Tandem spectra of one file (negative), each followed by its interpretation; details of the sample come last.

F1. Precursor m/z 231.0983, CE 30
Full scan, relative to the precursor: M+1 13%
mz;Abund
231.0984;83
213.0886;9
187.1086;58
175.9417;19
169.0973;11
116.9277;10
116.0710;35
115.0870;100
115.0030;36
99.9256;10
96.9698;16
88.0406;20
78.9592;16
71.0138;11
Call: Ion formula C9H15N2O5-; adduct and structure open. Class: Carboxylic acids and derivatives. Elutes at 7.3 min.
Peak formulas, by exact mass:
m/z 71.0138 C3H3O2-
m/z 88.0406 C3H6NO2-
m/z 115.0030 C4H3O4-
m/z 115.0870 C5H11N2O-
m/z 116.0710 C5H10NO2-
m/z 169.0973 C8H13N2O2-
m/z 187.1086 C8H15N2O3-
m/z 213.0886 C9H13N2O4-
m/z 231.0984 C9H15N2O5- (precursor)

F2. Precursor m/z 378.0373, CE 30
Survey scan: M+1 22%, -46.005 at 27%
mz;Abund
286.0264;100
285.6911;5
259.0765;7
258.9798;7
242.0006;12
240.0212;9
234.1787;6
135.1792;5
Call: Level 4: C16H10F2N3O4S-. Elutes at 7.3 min.

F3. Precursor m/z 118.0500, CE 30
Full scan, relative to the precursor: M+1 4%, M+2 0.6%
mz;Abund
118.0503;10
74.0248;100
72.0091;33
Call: C4H9NO3, seen as [M-H]-; assigned to threonine, CC(O)C(N)C(=O)O. Elutes at 7.3 min.
Peak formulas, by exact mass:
m/z 72.0091 C2H2NO2-
m/z 74.0248 C2H4NO2- glycinate
m/z 118.0503 C4H8NO3- (precursor)
Ranked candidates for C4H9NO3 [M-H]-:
threonine, CC(O)C(N)C(=O)O (93%)
none of these (7%)

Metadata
Acquired on: Thermo Q Exactive HF hybrid Orbitrap
Run type: pooled QC
Run details: chromatography: HILIC; XBridge BEH Amide (100 x 2.1mm,2.5um); material: HEK cells
Project: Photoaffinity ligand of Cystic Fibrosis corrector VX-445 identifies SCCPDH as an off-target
